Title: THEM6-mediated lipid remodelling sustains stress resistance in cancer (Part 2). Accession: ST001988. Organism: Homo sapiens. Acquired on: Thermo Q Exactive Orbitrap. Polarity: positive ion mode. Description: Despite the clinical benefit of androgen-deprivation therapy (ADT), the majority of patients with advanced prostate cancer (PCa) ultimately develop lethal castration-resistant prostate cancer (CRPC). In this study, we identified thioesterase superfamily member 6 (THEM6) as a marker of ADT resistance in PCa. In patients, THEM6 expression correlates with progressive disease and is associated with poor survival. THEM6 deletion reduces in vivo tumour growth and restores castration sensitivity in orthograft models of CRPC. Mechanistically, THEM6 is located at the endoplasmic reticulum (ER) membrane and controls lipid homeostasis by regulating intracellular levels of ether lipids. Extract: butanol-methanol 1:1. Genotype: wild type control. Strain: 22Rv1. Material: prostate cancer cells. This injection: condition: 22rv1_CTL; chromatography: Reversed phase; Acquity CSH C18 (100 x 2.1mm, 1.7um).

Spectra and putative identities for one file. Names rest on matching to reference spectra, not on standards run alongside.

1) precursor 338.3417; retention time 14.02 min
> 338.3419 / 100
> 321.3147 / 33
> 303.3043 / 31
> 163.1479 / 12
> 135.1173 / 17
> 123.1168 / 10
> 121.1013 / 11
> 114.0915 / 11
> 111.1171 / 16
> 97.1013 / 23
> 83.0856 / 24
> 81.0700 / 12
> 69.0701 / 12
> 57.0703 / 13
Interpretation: Lipid FA 22:1 amide (C22H43NO, [M+H]+), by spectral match.
Peaks:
- 338.3419: C22H44NO+ (precursor)
- 321.3147: C22H41O+ (loss of NH3)
- 303.3043: C22H39+ (loss of H2O + NH3)
- 163.1479: C12H19+
- 135.1173: C10H15+
- 123.1168: C9H15+
- 121.1013: C9H13+
- 114.0915: C6H12NO+
- 111.1171: C8H15+
- 97.1013: C7H13+
- 83.0856: C6H11+
- 81.0700: C6H9+
- 69.0701: C5H9+
- 57.0703: C4H9+

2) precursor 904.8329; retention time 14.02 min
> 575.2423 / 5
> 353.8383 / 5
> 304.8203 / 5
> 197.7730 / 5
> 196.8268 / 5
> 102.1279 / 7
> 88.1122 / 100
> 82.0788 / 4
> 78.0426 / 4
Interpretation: Composition C57H110NO6+; not identified further.

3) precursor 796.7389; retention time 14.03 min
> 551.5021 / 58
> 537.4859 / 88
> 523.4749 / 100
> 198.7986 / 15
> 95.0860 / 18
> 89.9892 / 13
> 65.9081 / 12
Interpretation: Lipid: TG 46:0 (C49H94O6, [M+NH4]+). Sum composition; the individual chains are not resolved.
Peaks:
- 551.5021: C35H67O4+
- 537.4859: C34H65O4+
- 95.0860: C7H11+

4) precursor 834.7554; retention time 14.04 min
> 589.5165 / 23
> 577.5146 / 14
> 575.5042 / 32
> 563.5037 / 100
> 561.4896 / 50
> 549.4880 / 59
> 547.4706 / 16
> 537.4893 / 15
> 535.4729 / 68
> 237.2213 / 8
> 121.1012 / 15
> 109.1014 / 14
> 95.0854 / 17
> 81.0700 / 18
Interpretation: Lipid: TG 49:2 (C52H96O6, [M+NH4]+). Only the total of carbons and double bonds is known.
Peaks:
- 575.5042: C37H67O4+
- 563.5037: C36H67O4+
- 561.4896: C36H65O4+
- 549.4880: C35H65O4+
- 547.4706: C35H63O4+
- 537.4893: C34H65O4+
- 535.4729: C34H63O4+
- 237.2213: C16H29O+
- 121.1012: C9H13+
- 109.1014: C8H13+
- 95.0854: C7H11+
- 81.0700: C6H9+

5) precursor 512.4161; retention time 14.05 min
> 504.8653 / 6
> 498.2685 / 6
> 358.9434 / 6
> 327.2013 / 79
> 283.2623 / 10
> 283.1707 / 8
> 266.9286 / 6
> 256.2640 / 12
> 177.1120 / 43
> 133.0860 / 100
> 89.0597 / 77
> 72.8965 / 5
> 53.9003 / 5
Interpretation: Likely formula C26H54O8 ([M+NH4]+, ion C26H58NO8+).
Structure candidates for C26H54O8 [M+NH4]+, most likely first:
- Dodecylheptaglycol, CCCCCCCCCCCCOCCOCCOCCOCCOCCOCCOCCO: 30%
- CCCCCCCCCCC(C)OCCOCCOCCOCCOCCOCCOCCO (in silico): 5%
- none of these: 65%
Peaks:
- 327.2013: C14H31O8+
- 256.2640: C16H34NO+
- 177.1120: C8H17O4+
- 133.0860: C6H13O3+
- 89.0597: C4H9O2+

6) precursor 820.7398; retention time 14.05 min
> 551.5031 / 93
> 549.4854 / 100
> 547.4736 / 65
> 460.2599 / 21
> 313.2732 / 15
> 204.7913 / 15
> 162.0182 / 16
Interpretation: Lipid: TG 48:2 (C51H94O6, [M+NH4]+).
Peaks:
- 551.5031: C35H67O4+
- 547.4736: C35H63O4+
- 313.2732: C19H37O3+

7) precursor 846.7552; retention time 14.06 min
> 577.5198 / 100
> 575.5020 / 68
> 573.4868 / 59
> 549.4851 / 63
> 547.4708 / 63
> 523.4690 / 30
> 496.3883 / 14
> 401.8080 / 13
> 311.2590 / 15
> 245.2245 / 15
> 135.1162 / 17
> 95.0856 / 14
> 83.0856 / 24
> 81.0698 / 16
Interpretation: triacylglycerol; TG 50:3; C53H96O6; [M+NH4]+.
Peaks:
- 577.5198: C37H69O4+
- 575.5020: C37H67O4+
- 573.4868: C37H65O4+
- 547.4708: C35H63O4+
- 311.2590: C19H35O3+
- 135.1162: C10H15+
- 95.0856: C7H11+
- 83.0856: C6H11+
- 81.0698: C6H9+

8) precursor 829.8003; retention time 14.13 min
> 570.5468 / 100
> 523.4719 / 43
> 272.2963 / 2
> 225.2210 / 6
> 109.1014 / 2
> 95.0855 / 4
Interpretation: Unknown.

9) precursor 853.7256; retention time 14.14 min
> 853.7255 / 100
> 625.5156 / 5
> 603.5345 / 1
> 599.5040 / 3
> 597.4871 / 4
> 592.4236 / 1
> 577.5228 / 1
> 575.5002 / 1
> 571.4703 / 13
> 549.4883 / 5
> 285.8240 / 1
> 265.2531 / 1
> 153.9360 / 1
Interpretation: Likely formula C53H98O6 ([M+Na]+, ion C53H98NaO6+). Likely class: Glycerolipids.
Peaks:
- 853.7255: C53H98NaO6+ (precursor)
- 625.5156: C39H70NaO4+
- 597.4871: C37H66NaO4+
- 575.5002: C35H68NaO4+
- 549.4883: C35H65O4+
- 265.2531: C18H33O+

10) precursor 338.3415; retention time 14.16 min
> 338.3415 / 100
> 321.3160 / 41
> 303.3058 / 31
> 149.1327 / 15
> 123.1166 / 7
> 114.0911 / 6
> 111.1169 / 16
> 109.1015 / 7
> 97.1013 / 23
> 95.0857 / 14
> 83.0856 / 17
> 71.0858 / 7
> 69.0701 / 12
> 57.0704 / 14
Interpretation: Lipid FA 22:1 amide (C22H43NO, [M+H]+); chains and positions are not fixed.
Peaks:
- 338.3415: C22H44NO+ (precursor)
- 321.3160: C22H41O+ (loss of NH3)
- 303.3058: C22H39+ (loss of H2O + NH3)
- 149.1327: C11H17+
- 123.1166: C9H15+
- 114.0911: C6H12NO+
- 111.1169: C8H15+
- 109.1015: C8H13+
- 97.1013: C7H13+
- 95.0857: C7H11+
- 83.0856: C6H11+
- 71.0858: C5H11+
- 69.0701: C5H9+
- 57.0704: C4H9+

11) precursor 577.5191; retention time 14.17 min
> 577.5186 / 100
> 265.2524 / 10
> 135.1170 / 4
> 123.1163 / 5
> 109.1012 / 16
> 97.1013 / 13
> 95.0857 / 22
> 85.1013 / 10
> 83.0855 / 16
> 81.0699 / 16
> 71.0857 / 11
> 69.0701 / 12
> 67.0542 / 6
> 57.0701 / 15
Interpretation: Composition C37H69O4+; not identified further. Likely class: Glycerolipids.
Peaks:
- 577.5186: C37H69O4+ (precursor)
- 265.2524: C18H33O+
- 135.1170: C10H15+
- 123.1163: C9H15+
- 109.1012: C8H13+
- 97.1013: C7H13+
- 95.0857: C7H11+
- 85.1013: C6H13+
- 83.0855: C6H11+
- 81.0699: C6H9+
- 71.0857: C5H11+
- 69.0701: C5H9+
- 67.0542: C5H7+
- 57.0701: C4H9+

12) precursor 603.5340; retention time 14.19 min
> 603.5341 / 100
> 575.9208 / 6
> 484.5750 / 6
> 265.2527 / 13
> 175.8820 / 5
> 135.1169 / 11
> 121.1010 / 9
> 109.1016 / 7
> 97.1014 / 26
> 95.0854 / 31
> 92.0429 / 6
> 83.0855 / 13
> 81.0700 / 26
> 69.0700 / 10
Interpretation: Likely formula C39H72O5 ([M+H-H2O]+, ion C39H71O4+). Likely class: Glycerolipids.
Peaks:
- 603.5341: C39H71O4+ (precursor)
- 265.2527: C18H33O+
- 135.1169: C10H15+
- 121.1010: C9H13+
- 109.1016: C8H13+
- 97.1014: C7H13+
- 95.0854: C7H11+
- 83.0855: C6H11+
- 81.0700: C6H9+
- 69.0700: C5H9+

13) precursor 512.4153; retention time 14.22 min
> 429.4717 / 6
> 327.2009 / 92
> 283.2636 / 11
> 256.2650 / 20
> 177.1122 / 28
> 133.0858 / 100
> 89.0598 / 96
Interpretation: Likely formula C26H54O8 ([M+NH4]+, ion C26H58NO8+). Likely class: Organooxygen compounds.
Structure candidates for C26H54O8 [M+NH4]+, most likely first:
- Dodecylheptaglycol, CCCCCCCCCCCCOCCOCCOCCOCCOCCOCCOCCO: 30%
- CCCCCCCCCCC(C)OCCOCCOCCOCCOCCOCCOCCO (in silico): 5%
- none of these: 65%
Peaks:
- 327.2009: C14H31O8+
- 177.1122: C8H17O4+
- 133.0858: C6H13O3+
- 89.0598: C4H9O2+

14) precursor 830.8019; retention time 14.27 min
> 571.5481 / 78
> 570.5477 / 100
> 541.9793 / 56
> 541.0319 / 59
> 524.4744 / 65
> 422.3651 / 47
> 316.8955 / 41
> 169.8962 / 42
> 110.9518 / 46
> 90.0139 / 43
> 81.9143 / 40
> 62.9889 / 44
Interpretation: Not annotated.

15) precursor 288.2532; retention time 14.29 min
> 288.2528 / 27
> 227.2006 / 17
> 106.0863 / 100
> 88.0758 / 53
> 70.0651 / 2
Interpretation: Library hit: Lauryl diethanolamide; C16H33NO3; [M+H]+; CCCCCCCCCCCC(=O)N(CCO)CCO. Branching and double-bond position are not determined by this spectrum.
Peaks:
- 288.2528: C16H34NO3+ (precursor)
- 227.2006: C14H27O2+ (loss of C2H7NO)
- 106.0863: C4H12NO2+
- 88.0758: C4H10NO+
- 70.0651: C4H8N+

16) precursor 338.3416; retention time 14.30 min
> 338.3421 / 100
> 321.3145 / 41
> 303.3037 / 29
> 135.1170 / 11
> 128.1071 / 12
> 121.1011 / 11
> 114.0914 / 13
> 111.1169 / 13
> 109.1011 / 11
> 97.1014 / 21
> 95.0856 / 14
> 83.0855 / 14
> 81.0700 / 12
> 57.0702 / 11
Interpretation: Lipid FA 22:1 amide (C22H43NO, [M+H]+), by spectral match. Double-bond position and branching are not determined.
Peaks:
- 338.3421: C22H44NO+ (precursor)
- 321.3145: C22H41O+ (loss of NH3)
- 303.3037: C22H39+ (loss of H2O + NH3)
- 135.1170: C10H15+
- 128.1071: C7H14NO+
- 121.1011: C9H13+
- 114.0914: C6H12NO+
- 111.1169: C8H15+
- 109.1011: C8H13+
- 97.1014: C7H13+
- 95.0856: C7H11+
- 83.0855: C6H11+
- 81.0700: C6H9+
- 57.0702: C4H9+

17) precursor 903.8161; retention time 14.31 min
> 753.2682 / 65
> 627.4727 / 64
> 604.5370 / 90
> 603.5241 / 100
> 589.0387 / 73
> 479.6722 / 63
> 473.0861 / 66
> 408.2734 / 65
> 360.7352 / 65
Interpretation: Not annotated.

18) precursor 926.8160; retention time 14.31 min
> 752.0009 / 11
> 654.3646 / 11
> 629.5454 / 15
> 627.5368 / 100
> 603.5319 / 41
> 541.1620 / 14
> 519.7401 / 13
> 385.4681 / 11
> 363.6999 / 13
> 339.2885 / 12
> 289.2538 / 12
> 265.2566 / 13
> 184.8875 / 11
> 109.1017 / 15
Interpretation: Level 3: TG 56:5 | C59H104O6 | [M+NH4]+. Only the total of carbons and double bonds is known.
Peaks:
- 627.5368: C41H71O4+
- 339.2885: C21H39O3+
- 289.2538: C20H33O+
- 109.1017: C8H13+

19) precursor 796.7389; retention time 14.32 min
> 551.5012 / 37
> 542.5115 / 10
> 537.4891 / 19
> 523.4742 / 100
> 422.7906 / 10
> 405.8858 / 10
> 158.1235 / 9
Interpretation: triacylglycerol; TG 46:0; C49H94O6; [M+NH4]+.
Peaks:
- 551.5012: C35H67O4+
- 537.4891: C34H65O4+
- 523.4742: C33H63O4+

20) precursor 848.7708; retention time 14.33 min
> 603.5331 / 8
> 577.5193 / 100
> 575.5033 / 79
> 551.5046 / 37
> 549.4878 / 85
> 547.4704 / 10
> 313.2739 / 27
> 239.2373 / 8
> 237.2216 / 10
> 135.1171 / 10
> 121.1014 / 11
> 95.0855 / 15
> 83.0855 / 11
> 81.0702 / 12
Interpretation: Lipid: TG 50:2 (C53H98O6, [M+NH4]+). Sum composition; the individual chains are not resolved.
Peaks:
- 603.5331: C39H71O4+
- 577.5193: C37H69O4+
- 575.5033: C37H67O4+
- 551.5046: C35H67O4+
- 549.4878: C35H65O4+
- 547.4704: C35H63O4+
- 313.2739: C19H37O3+
- 239.2373: C16H31O+
- 237.2216: C16H29O+
- 135.1171: C10H15+
- 121.1014: C9H13+
- 95.0855: C7H11+
- 83.0855: C6H11+
- 81.0702: C6H9+

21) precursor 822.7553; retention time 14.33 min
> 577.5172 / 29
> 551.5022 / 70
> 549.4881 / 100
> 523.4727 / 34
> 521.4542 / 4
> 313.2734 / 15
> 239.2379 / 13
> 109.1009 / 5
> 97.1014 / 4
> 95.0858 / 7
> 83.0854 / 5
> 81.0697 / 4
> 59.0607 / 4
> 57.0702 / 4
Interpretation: Lipid: TG 48:1 (C51H96O6, [M+NH4]+).
Peaks:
- 577.5172: C37H69O4+
- 551.5022: C35H67O4+
- 549.4881: C35H65O4+
- 523.4727: C33H63O4+
- 521.4542: C33H61O4+
- 313.2734: C19H37O3+
- 239.2379: C16H31O+
- 109.1009: C8H13+
- 97.1014: C7H13+
- 95.0858: C7H11+
- 83.0854: C6H11+
- 57.0702: C4H9+

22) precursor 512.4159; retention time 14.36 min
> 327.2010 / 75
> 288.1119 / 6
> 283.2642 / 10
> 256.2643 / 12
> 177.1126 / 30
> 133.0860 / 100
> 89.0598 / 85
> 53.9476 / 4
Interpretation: Likely formula C26H54O8 ([M+NH4]+, ion C26H58NO8+).
Structure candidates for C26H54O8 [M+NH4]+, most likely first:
- Dodecylheptaglycol, CCCCCCCCCCCCOCCOCCOCCOCCOCCOCCOCCO: 30%
- CCCCCCCCCCC(C)OCCOCCOCCOCCOCCOCCOCCO (in silico): 5%
- none of these: 65%
Peaks:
- 327.2010: C14H31O8+
- 256.2643: C16H34NO+
- 177.1126: C8H17O4+
- 133.0860: C6H13O3+
- 89.0598: C4H9O2+

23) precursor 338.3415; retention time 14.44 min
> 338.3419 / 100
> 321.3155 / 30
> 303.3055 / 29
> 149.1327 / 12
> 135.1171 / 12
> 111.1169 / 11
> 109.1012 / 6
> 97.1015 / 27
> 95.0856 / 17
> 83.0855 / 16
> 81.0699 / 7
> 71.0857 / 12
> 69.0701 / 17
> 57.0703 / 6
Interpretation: Likely formula C22H43NO ([M+H]+, ion C22H44NO+). Likely class: Fatty Acyls.
Peaks:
- 338.3419: C22H44NO+ (precursor)
- 321.3155: C22H41O+ (loss of NH3)
- 303.3055: C22H39+ (loss of H2O + NH3)
- 149.1327: C11H17+
- 135.1171: C10H15+
- 111.1169: C8H15+
- 109.1012: C8H13+
- 97.1015: C7H13+
- 95.0856: C7H11+
- 83.0855: C6H11+
- 81.0699: C6H9+
- 71.0857: C5H11+
- 69.0701: C5H9+
- 57.0703: C4H9+

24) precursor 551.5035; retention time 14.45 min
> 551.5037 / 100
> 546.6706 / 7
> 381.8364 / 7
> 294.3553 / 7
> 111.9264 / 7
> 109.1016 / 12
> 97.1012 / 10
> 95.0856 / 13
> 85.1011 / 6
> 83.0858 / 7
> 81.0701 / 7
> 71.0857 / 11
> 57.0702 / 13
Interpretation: Composition C35H67O4+; not identified further. Likely class: Glycerolipids.
Peaks:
- 551.5037: C35H67O4+ (precursor)
- 109.1016: C8H13+
- 97.1012: C7H13+
- 95.0856: C7H11+
- 85.1011: C6H13+
- 83.0858: C6H11+
- 81.0701: C6H9+
- 71.0857: C5H11+
- 57.0702: C4H9+

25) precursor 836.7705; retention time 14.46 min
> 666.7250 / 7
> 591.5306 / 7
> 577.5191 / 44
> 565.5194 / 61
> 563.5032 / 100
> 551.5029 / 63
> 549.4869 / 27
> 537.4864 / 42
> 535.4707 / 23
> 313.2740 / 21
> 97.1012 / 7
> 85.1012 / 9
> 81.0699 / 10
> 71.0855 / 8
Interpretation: Level 3: TG 49:1 | C52H98O6 | [M+NH4]+. Sum composition; the individual chains are not resolved.
Peaks:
- 577.5191: C37H69O4+
- 565.5194: C36H69O4+
- 563.5032: C36H67O4+
- 551.5029: C35H67O4+
- 549.4869: C35H65O4+
- 537.4864: C34H65O4+
- 535.4707: C34H63O4+
- 313.2740: C19H37O3+
- 97.1012: C7H13+
- 85.1012: C6H13+
- 81.0699: C6H9+
- 71.0855: C5H11+

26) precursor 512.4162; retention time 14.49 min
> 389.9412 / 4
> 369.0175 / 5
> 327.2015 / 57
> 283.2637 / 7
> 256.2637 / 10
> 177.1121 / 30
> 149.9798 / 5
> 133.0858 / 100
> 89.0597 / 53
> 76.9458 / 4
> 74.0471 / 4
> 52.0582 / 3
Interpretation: Likely formula C26H54O8 ([M+NH4]+, ion C26H58NO8+). Likely class: Organooxygen compounds.
Structure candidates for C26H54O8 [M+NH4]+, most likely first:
- Dodecylheptaglycol, CCCCCCCCCCCCOCCOCCOCCOCCOCCOCCOCCO: 30%
- CCCCCCCCCCC(C)OCCOCCOCCOCCOCCOCCOCCO (in silico): 5%
- none of these: 65%
Peaks:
- 327.2015: C14H31O8+
- 256.2637: C16H34NO+
- 177.1121: C8H17O4+
- 133.0858: C6H13O3+
- 89.0597: C4H9O2+

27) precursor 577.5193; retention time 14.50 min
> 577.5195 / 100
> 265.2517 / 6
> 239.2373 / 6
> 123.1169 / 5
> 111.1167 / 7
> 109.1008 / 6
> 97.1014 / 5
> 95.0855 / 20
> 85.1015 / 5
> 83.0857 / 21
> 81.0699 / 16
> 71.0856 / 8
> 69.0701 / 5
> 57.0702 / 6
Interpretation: Composition C37H69O4+; not identified further. Likely class: Glycerolipids.
Peaks:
- 577.5195: C37H69O4+ (precursor)
- 265.2517: C18H33O+
- 239.2373: C16H31O+
- 123.1169: C9H15+
- 111.1167: C8H15+
- 109.1008: C8H13+
- 97.1014: C7H13+
- 95.0855: C7H11+
- 85.1015: C6H13+
- 83.0857: C6H11+
- 81.0699: C6H9+
- 71.0856: C5H11+
- 69.0701: C5H9+
- 57.0702: C4H9+

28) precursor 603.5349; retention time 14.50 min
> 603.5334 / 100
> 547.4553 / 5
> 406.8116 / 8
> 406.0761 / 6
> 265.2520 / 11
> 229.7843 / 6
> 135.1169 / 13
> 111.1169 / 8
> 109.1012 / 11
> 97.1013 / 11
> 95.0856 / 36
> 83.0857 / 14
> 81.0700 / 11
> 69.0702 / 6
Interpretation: Likely formula C39H72O5 ([M+H-H2O]+, ion C39H71O4+). Likely class: Glycerolipids.
Peaks:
- 603.5334: C39H71O4+ (precursor)
- 265.2520: C18H33O+
- 135.1169: C10H15+
- 111.1169: C8H15+
- 109.1012: C8H13+
- 97.1013: C7H13+
- 95.0856: C7H11+
- 83.0857: C6H11+
- 81.0700: C6H9+
- 69.0702: C5H9+

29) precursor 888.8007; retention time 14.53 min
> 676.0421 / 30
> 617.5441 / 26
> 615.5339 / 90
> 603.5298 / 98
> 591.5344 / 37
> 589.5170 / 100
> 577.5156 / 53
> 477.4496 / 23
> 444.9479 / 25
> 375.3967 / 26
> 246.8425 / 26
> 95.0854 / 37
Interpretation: Lipid: TG 53:3 (C56H102O6, [M+NH4]+). Sum composition; the individual chains are not resolved.
Peaks:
- 615.5339: C40H71O4+
- 591.5344: C38H71O4+
- 589.5170: C38H69O4+
- 95.0854: C7H11+

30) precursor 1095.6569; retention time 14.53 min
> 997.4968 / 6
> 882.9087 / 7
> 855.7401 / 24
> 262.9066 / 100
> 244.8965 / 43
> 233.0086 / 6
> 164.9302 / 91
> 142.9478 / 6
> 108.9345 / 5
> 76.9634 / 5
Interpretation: No annotation.
